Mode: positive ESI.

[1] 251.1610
strong (>30%): 198.1127 [C10H16NO3+ (loss of 2 H2O + NH3)] 216.1238 [C10H18NO4+ (loss of H2O + NH3)]
medium (5-30%): 72.0824 84.0814 [C5H10N+] 112.0767 [C6H10NO+] 114.0931 154.0867 [C8H12NO2+ (loss of C2H11NO3)] 156.1042 185.0297 199.1167 215.1408 [C10H19N2O3+ (loss of 2 H2O)] 217.1264 233.1524 234.1353 [C10H20NO5+ (loss of NH3)]
weak (<5%): 97.0312 126.0929 [C7H12NO+] 130.0987 144.0651 162.0745 203.0414 251.1631 [C10H23N2O5+ (precursor)]
Identity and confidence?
Ion C10H23N2O5+, likely [M+H]+ of C10H22N2O5; structure open. RT = 13 s.
Possible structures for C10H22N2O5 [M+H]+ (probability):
NCCCCNCC(=O)C(O)C(O)C(O)CO (in silico): 0.10
NCCCCNCC1(O)OCC(O)C(O)C1O (in silico): 0.06
NCCCCNC(C=O)C(O)C(O)C(O)CO (in silico): 0.04
not listed: 0.80

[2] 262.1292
strong (>30%): 86.0975 [C5H12N+] 132.1024 [C6H14NO2+]
medium (5-30%): 87.1007 130.0503 [C5H8NO3+] 133.1051 182.1183 [C10H16NO2+ (loss of CH4O4)] 200.1289 [C10H18NO3+ (loss of CH2O3)]
weak (<5%): 131.0583 216.1241 [C10H18NO4+ (loss of CH2O2)] 228.1242
Annotation?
Ion formula C11H20NO6+; adduct and structure open. RT = 22 s

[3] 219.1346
strong (>30%): 86.0977 [C5H12N+] 132.1024 [C6H14NO2+ (loss of C3H5NO2)]
medium (5-30%): 60.0473 72.0825 120.0825 128.1081 [C7H14NO+ (loss of C2H5NO3)] 173.1287 [C8H17N2O2+ (loss of CH2O2)]
weak (<5%): 87.1009 132.0455
Which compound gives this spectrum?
Ion C9H19N2O4+, likely [M+H]+ of C9H18N2O4; structure open. RT = 30 s.
Possible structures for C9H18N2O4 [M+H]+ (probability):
Serylleucine, CC(C)CC(NC(=O)C(N)CO)C(=O)O: 0.30
Ser-Ile, CCC(C)C(NC(=O)C(N)CO)C(=O)O: 0.06
not listed: 0.64

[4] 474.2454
strong (>30%): 198.1134 [C10H16NO3+] 213.1246 [C10H17N2O3+] 216.1240 [C10H18NO4+] 295.1663 [C15H23N2O4+] 438.2239 [C21H32N3O7+ (loss of 2 H2O)]
medium (5-30%): 116.0712 [C5H10NO2+] 150.0920 [C9H12NO+] 166.0875 [C9H12NO2+] 180.1032 [C10H14NO2+] 212.0935 [C10H14NO4+] 214.1254 217.1251 234.1339 [C10H20NO5+] 247.1440 [C14H19N2O2+] 275.1394 277.1558 [C15H21N2O3+] 296.1713 313.1785 [C15H25N2O5+] 323.1621 [C16H23N2O5+] 339.1551 [C16H23N2O6+] 390.2042 [C20H28N3O5+ (loss of CH8O4)] 391.2073 394.1983 [C19H28N3O6+ (loss of C2H8O3)] 420.2147 [C21H30N3O6+ (loss of 3 H2O)] 439.2274 442.2216 [C20H32N3O8+ (loss of CH4O)]
weak (<5%): 181.1079 187.1078 [C8H15N2O3+] 199.1169 201.1243 [C9H17N2O3+] 229.1196 246.1460 [C10H20N3O4+] 248.1477 292.1192 363.1575 456.2361 [C21H34N3O8+ (loss of H2O)]
Identity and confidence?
Ion C21H36N3O9+, likely [M+H]+ of C21H35N3O9; structure open. RT = 33 s.
Possible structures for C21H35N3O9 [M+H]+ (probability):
CC(C)C(NCC(=O)C(O)C(O)C(O)CO)C(=O)N1CCCC1C(=O)N1CCCC1C(=O)O (in silico): 0.21
not listed: 0.79

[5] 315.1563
strong (>30%): 108.0453 [C6H6NO+] 203.1042 [C8H15N2O4+] 213.1236 [C10H17N2O3+] 214.1269 221.1290 [C12H17N2O2+ (loss of C2H6O4)] 267.1353 [C13H19N2O4+ (loss of CH4O2)]
medium (5-30%): 70.0662 [C4H8N+] 84.0474 84.0807 [C5H10N+] 86.0968 [C5H12N+] 109.0486 110.0620 112.0401 [C5H6NO2+] 116.0715 [C5H10NO2+] 126.0561 [C6H8NO2+] 128.1078 [C7H14NO+] 132.1004 136.0414 138.0550 [C7H8NO2+] 140.0687 149.0629 153.0664 [C7H9N2O2+] 154.0510 [C7H8NO3+] 156.0664 [C7H10NO3+] 164.1061 173.1292 [C8H17N2O2+] 180.0872 [C6H14NO5+] 181.0899 [C13H11N+•] 185.0917 204.1027 [C12H14NO2+] 212.1293 [C11H18NO3+] 215.1404 [C10H19N2O3+] 222.1317 233.1281 251.1413 [C13H19N2O3+ (loss of CH2O2 + H2O)] 315.1566 [C14H23N2O6+ (precursor)]
Identity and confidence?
Tentative composition C14H23N2O6+. RT = 39 s

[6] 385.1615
strong (>30%): 120.0812 [C8H10N+] 198.0926 [C13H12NO+] 264.1239 [C14H18NO4+] 301.1187 [C16H17N2O4+ (loss of CH8O4)]
medium (5-30%): 108.0447 [C6H6NO+] 121.0845 130.0667 [C9H8N+] 132.0818 [C9H10N+] 138.0553 [C7H8NO2+] 144.0821 [C10H10N+] 154.0510 [C7H8NO3+] 156.0666 [C7H10NO3+] 166.0862 [C9H12NO2+] 171.0814 [C12H11O+] 199.0941 202.0744 [C11H10N2O2+•] 223.1082 [C11H15N2O3+] 228.1013 246.1125 [C14H16NO3+] 255.1136 [C15H15N2O2+] 265.1274 302.1223 331.1295 [C17H19N2O5+ (loss of 3 H2O)] 349.1398 [C17H21N2O6+ (loss of 2 H2O)] 350.1429
weak (<5%): 97.0293 [C5H5O2+] 140.0698 143.0859 162.0901 174.0788 177.1039 210.0928 [C14H12NO+] 285.1221 303.1330 313.1185 [C17H17N2O4+ (loss of H8O4)] 367.1526 [C17H23N2O7+ (loss of H2O)]
Annotation?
Ion C17H25N2O8+, likely [M+H]+ of C17H24N2O8; structure open. RT = 43 s.
Possible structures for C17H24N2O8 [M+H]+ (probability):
O=C(CNCC(=O)C(O)C(O)C(O)CO)NC(Cc1ccccc1)C(=O)O (in silico): 0.12
O=C(CNC1C(O)OC(CO)C(O)C1O)NC(Cc1ccccc1)C(=O)O (in silico): 0.05
not listed: 0.83

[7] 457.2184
strong (>30%): 164.1084 [C10H14NO+] 229.1559 [C11H21N2O3+] 230.1396 [C11H20NO4+] 373.1773 [C20H25N2O5+ (loss of CH8O4)] 421.1976 [C21H29N2O7+ (loss of 2 H2O)]
medium (5-30%): 86.0975 [C5H12N+] 116.0712 [C5H10NO2+] 128.1069 [C7H14NO+] 166.0868 [C9H12NO2+] 168.1022 [C9H14NO2+] 182.0816 [C9H12NO3+] 194.1190 [C11H16NO2+] 196.1338 [C11H18NO2+] 212.1288 [C11H18NO3+] 231.1429 248.1514 [C11H22NO5+] 260.0926 295.1673 [C15H23N2O4+] 308.1131 [C15H18NO6+] 326.1258 [C15H20NO7+] 374.1790 403.1855 [C18H29NO9+•] 422.2003 439.2096 [C21H31N2O8+ (loss of H2O)]
weak (<5%): 96.0445 120.0823 136.0747 144.0658 165.0538 165.1119 192.0668 213.1321 250.1081 [C13H16NO4+] 355.1299 375.1896 404.1891
Identity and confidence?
Ion C21H33N2O9+, likely [M+H]+ of C21H32N2O9; structure open. RT = 49 s

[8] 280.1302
strong (>30%): 120.0814 [C8H10N+] 175.0869 [C10H11N2O+] 200.0712 [C12H10NO2+ (loss of CH8N2O2)]
medium (5-30%): 91.0554 [C7H7+] 103.0553 [C8H7+] 121.0852 130.0660 [C9H8N+] 131.0489 [C9H7O+] 147.0919 [C9H11N2+] 157.0657 [C11H9O+] 166.0868 [C9H12NO2+] 172.0764 [C11H10NO+] 182.0610 [C12H8NO+ (loss of CH10N2O3)] 201.0718 221.0942 [C11H13N2O3+ (loss of C2H5NO)]
weak (<5%): 87.0558 [C3H7N2O+] 107.0509 144.0798 149.0576 154.0661 176.0890 183.0642 246.0761
Which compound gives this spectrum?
Level 3: C13H17N3O4 | [M+H]+ | asparaginyl-phenylalanine or isomer | NC(=O)CC(N)C(=O)NC(Cc1ccccc1)C(=O)O. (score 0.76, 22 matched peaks). RT = 52 s

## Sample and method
Source given for the study: food metagenome
Mass spectrometer: maXis
Sample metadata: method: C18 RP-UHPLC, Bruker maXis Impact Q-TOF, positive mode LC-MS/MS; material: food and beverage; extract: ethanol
Study: Global Foodomics dataset 3500
Keywords: food
